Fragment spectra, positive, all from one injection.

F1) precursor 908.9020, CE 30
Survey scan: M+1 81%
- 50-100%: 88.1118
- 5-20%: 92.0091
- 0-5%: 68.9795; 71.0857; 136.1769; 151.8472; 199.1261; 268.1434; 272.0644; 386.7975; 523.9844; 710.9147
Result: Unknown. Observed at 28.5 min.

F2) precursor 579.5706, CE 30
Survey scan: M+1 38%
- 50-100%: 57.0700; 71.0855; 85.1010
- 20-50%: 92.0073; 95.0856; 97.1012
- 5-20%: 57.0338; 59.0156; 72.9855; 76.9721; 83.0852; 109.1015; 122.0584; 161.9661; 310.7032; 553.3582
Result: Formula C38H74O3 ([M+H]+), rings plus double bonds: 2. No structure assigned. Observed at 28.5 min.
Peak assignments: 57.0338: C3H5O+; 57.0700: C4H9+; 71.0855: C5H11+; 83.0852: C6H11+; 85.1010: C6H13+; 95.0856: C7H11+; 97.1012: C7H13+; 109.1015: C8H13+

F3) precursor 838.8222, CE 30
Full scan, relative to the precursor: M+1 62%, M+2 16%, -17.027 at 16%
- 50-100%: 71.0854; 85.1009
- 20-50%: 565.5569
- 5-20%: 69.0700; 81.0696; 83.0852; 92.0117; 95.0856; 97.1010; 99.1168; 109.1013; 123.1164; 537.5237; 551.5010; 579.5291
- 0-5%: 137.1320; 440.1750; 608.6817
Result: Tentative composition C53H108NO5+. Observed at 28.6 min.
Peak assignments: 69.0700: C5H9+; 71.0854: C5H11+; 81.0696: C6H9+; 83.0852: C6H11+; 85.1009: C6H13+; 95.0856: C7H11+; 97.1010: C7H13+; 99.1168: C7H15+; 109.1013: C8H13+; 123.1164: C9H15+; 537.5237: C35H69O3+

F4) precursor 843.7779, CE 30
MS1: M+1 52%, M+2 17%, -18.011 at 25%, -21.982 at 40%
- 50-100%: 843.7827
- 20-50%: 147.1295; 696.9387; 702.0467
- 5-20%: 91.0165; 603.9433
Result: No confident match or formula. Observed at 28.6 min.

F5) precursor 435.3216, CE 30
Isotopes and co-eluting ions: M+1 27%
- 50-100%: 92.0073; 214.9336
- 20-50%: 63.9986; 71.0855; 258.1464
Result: No annotation. Observed at 28.8 min.

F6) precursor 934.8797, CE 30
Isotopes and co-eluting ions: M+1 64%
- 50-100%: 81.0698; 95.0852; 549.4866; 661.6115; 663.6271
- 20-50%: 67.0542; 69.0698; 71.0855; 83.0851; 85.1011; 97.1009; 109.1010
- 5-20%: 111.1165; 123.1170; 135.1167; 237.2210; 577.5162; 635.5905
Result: The ion is C59H116NO6+. Class: Glycerolipids. Observed at 28.8 min.
Peak assignments: 67.0542: C5H7+; 69.0698: C5H9+; 71.0855: C5H11+; 81.0698: C6H9+; 83.0851: C6H11+; 85.1011: C6H13+; 95.0852: C7H11+; 97.1009: C7H13+; 109.1010: C8H13+; 111.1165: C8H15+; 123.1170: C9H15+; 135.1167: C10H15+; 237.2210: C16H29O+; 549.4866: C35H65O4+; 577.5162: C37H69O4+; 661.6115: C43H81O4+; 663.6271: C43H83O4+

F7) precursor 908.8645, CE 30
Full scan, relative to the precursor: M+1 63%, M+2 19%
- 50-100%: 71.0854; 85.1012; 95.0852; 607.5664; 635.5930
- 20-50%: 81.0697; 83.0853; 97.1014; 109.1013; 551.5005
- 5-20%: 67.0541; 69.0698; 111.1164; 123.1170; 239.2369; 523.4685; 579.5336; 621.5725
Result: [M+NH4]+ of TG 54:0, C57H110O6 (rule-based lipid annotation). Observed at 28.9 min.
Peak assignments: 67.0541: C5H7+; 69.0698: C5H9+; 71.0854: C5H11+; 81.0697: C6H9+; 83.0853: C6H11+; 85.1012: C6H13+; 95.0852: C7H11+; 97.1014: C7H13+; 109.1013: C8H13+; 111.1164: C8H15+; 123.1170: C9H15+; 239.2369: C16H31O+; 551.5005: C35H67O4+; 579.5336: C37H71O4+; 607.5664: C39H75O4+

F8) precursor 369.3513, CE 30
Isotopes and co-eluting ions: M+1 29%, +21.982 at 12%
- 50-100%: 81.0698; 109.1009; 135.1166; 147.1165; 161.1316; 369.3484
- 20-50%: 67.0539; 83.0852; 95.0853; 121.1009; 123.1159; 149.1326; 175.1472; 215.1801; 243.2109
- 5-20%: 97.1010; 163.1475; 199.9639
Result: No confident match or formula. Observed at 28.9 min.

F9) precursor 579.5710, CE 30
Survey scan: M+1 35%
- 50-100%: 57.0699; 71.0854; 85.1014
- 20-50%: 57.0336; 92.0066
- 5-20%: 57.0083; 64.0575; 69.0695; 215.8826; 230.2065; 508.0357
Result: Formula only (level 4): ion C38H75O3+; adduct uncertain. Observed at 28.9 min.
Peak assignments: 57.0336: C3H5O+; 57.0699: C4H9+; 69.0695: C5H9+; 71.0854: C5H11+; 85.1014: C6H13+

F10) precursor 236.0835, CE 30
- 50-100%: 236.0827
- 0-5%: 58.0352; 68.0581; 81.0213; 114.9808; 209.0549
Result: No annotation. Observed at 28.9 min.

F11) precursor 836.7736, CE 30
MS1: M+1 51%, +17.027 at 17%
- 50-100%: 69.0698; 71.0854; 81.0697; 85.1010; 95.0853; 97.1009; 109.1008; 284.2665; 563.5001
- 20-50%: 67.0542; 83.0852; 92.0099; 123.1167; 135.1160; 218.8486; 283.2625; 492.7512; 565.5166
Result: C52H102NO6+; most likely C52H98O6 as [M+NH4]+. No structure assigned. Class: Glycerolipids. Observed at 29.0 min.
Peak assignments: 67.0542: C5H7+; 69.0698: C5H9+; 71.0854: C5H11+; 81.0697: C6H9+; 83.0852: C6H11+; 85.1010: C6H13+; 95.0853: C7H11+; 97.1009: C7H13+; 109.1008: C8H13+; 123.1167: C9H15+; 135.1160: C10H15+; 283.2625: C18H35O2+; 563.5001: C36H67O4+; 565.5166: C36H69O4+

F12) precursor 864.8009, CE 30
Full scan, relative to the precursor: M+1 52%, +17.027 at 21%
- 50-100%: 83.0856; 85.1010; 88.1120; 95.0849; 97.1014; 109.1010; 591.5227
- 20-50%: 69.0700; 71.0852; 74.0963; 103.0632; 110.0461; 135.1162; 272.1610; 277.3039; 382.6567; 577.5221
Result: The ion is C54H106NO6+. Class: Glycerolipids. Observed at 29.1 min.
Peak assignments: 69.0700: C5H9+; 71.0852: C5H11+; 83.0856: C6H11+; 85.1010: C6H13+; 95.0849: C7H11+; 97.1014: C7H13+; 109.1010: C8H13+; 135.1162: C10H15+; 591.5227: C37H69NO4+•

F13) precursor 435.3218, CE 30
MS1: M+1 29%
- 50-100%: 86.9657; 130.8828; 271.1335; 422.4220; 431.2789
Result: No confident match or formula. Observed at 29.1 min.

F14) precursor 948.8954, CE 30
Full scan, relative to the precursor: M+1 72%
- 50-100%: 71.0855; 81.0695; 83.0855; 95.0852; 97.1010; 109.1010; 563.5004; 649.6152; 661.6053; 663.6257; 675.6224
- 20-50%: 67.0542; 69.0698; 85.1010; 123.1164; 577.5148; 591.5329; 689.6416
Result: The ion is C60H118NO6+. Class: Glycerolipids. Observed at 29.1 min.
Peak assignments: 67.0542: C5H7+; 69.0698: C5H9+; 71.0855: C5H11+; 81.0695: C6H9+; 83.0855: C6H11+; 85.1010: C6H13+; 95.0852: C7H11+; 97.1010: C7H13+; 109.1010: C8H13+; 123.1164: C9H15+; 563.5004: C36H67O4+; 591.5329: C38H71O4+; 663.6257: C43H83O4+; 689.6416: C45H85O4+

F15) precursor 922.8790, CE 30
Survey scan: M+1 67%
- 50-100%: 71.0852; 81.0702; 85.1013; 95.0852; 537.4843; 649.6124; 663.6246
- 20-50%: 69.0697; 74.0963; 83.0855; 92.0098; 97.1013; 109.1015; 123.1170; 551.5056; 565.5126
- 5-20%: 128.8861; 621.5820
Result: The ion is C58H116NO6+. Class: Glycerolipids. Observed at 29.4 min.
Peak assignments: 69.0697: C5H9+; 71.0852: C5H11+; 81.0702: C6H9+; 83.0855: C6H11+; 85.1013: C6H13+; 95.0852: C7H11+; 97.1013: C7H13+; 109.1015: C8H13+; 123.1170: C9H15+; 621.5820: C40H77O4+; 649.6124: C42H81O4+

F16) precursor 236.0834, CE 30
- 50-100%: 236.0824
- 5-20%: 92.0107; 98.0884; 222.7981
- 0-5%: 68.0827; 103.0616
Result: No annotation. Observed at 29.4 min.

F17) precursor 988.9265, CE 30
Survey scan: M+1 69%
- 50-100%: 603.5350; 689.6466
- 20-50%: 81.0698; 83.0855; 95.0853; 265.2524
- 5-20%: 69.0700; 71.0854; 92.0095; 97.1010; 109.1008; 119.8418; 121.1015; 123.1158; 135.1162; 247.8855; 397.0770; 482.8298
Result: triacylglycerol; TG 60:2; C63H118O6; [M+NH4]+. Observed at 29.4 min.
Peak assignments: 69.0700: C5H9+; 71.0854: C5H11+; 81.0698: C6H9+; 83.0855: C6H11+; 95.0853: C7H11+; 97.1010: C7H13+; 109.1008: C8H13+; 121.1015: C9H13+; 123.1158: C9H15+; 135.1162: C10H15+; 265.2524: C18H33O+; 603.5350: C39H71O4+

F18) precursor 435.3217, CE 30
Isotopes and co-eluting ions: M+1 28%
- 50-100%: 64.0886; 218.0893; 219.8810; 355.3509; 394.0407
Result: Unassigned. Observed at 29.5 min.

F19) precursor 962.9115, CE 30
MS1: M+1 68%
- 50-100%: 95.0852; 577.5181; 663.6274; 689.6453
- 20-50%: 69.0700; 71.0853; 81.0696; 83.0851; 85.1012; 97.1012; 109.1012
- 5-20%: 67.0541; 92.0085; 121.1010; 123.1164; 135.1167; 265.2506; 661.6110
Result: Level 3: TG 58:1 | C61H116O6 | [M+NH4]+. Observed at 29.6 min.
Peak assignments: 67.0541: C5H7+; 69.0700: C5H9+; 71.0853: C5H11+; 81.0696: C6H9+; 83.0851: C6H11+; 85.1012: C6H13+; 95.0852: C7H11+; 97.1012: C7H13+; 109.1012: C8H13+; 121.1010: C9H13+; 123.1164: C9H15+; 135.1167: C10H15+; 577.5181: C37H69O4+; 661.6110: C43H81O4+; 663.6274: C43H83O4+

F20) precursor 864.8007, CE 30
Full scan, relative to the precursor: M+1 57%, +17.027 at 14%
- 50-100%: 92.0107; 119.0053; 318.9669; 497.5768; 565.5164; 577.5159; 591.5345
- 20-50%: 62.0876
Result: Level 3: TG 51:1 | C54H102O6 | [M+NH4]+. Observed at 29.6 min.
Peak assignments: 565.5164: C36H69O4+; 577.5159: C37H69O4+; 591.5345: C38H71O4+

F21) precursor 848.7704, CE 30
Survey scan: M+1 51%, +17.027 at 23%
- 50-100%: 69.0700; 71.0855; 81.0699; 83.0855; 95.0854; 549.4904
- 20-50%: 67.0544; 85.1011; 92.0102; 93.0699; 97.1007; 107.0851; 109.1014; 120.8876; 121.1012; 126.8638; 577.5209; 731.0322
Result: C53H102NO6+; most likely C53H98O6 as [M+NH4]+. No structure assigned. Class: Glycerolipids. Observed at 29.6 min.
Peak assignments: 67.0544: C5H7+; 69.0700: C5H9+; 71.0855: C5H11+; 81.0699: C6H9+; 83.0855: C6H11+; 85.1011: C6H13+; 93.0699: C7H9+; 95.0854: C7H11+; 97.1007: C7H13+; 107.0851: C8H11+; 109.1014: C8H13+; 121.1012: C9H13+

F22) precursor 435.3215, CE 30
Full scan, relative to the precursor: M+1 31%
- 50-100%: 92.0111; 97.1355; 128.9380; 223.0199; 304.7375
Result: Unknown. Observed at 29.7 min.

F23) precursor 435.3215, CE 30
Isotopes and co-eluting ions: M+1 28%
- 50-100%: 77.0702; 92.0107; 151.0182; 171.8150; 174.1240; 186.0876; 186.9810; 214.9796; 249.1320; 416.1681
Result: Unassigned. Observed at 30.1 min.

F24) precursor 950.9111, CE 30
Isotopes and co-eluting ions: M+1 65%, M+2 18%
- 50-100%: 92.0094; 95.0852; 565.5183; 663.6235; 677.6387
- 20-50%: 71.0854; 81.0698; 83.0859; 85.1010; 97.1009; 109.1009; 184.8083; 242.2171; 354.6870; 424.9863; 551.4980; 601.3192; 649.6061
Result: Level 3: TG 57:0 | C60H116O6 | [M+NH4]+. Sum composition; the individual chains are not resolved. Observed at 30.2 min.
Peak assignments: 71.0854: C5H11+; 81.0698: C6H9+; 83.0859: C6H11+; 85.1010: C6H13+; 95.0852: C7H11+; 97.1009: C7H13+; 109.1009: C8H13+; 565.5183: C36H69O4+

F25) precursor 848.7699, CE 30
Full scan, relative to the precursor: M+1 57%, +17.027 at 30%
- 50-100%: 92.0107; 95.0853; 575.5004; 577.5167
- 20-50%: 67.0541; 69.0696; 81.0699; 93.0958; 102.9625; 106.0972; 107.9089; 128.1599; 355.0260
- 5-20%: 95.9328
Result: Tentative composition C53H102NO6+. Observed at 30.4 min.
Peak assignments: 67.0541: C5H7+; 69.0696: C5H9+; 81.0699: C6H9+; 95.0853: C7H11+; 575.5004: C37H67O4+; 577.5167: C37H69O4+

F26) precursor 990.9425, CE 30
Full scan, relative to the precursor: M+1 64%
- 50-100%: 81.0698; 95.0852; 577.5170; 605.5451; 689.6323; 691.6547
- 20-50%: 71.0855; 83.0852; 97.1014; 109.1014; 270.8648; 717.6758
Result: The ion is C63H124NO6+. Class: Glycerolipids. Observed at 30.4 min.
Peak assignments: 71.0855: C5H11+; 81.0698: C6H9+; 83.0852: C6H11+; 95.0852: C7H11+; 97.1014: C7H13+; 109.1014: C8H13+; 577.5170: C37H69O4+; 689.6323: C44H83NO4+•; 717.6758: C47H89O4+

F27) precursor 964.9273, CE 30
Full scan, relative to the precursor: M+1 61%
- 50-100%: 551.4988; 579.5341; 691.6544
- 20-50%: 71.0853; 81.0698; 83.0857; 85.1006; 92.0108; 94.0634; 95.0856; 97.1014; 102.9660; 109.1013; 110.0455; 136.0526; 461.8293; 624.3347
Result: Lipid: TG 58:0 (C61H118O6, [M+NH4]+). Observed at 30.7 min.
Peak assignments: 71.0853: C5H11+; 81.0698: C6H9+; 83.0857: C6H11+; 85.1006: C6H13+; 95.0856: C7H11+; 97.1014: C7H13+; 109.1013: C8H13+; 110.0455: C2H8NO4+; 136.0526: C8H8O2+•; 579.5341: C37H71O4+

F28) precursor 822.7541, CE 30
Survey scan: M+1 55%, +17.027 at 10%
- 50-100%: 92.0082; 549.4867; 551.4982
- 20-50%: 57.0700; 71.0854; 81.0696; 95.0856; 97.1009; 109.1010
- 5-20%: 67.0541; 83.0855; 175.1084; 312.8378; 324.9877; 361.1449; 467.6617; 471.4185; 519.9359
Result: C51H100NO6+; most likely C51H96O6 as [M+NH4]+. No structure assigned. Class: Glycerolipids. Observed at 30.7 min.
Peak assignments: 57.0700: C4H9+; 67.0541: C5H7+; 71.0854: C5H11+; 81.0696: C6H9+; 83.0855: C6H11+; 95.0856: C7H11+; 97.1009: C7H13+; 109.1010: C8H13+; 549.4867: C35H65O4+

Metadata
Organism or sample type: Mus musculus
Instrument: Thermo Q Exactive Orbitrap
Strain: 3T3-L1
Time: 96 h
Genotype: wild type
Treatment: odd-chain fatty acid mix (FA 15:0, FA 17:0)
Material: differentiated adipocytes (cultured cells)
Dose: 100 uM
Dataset: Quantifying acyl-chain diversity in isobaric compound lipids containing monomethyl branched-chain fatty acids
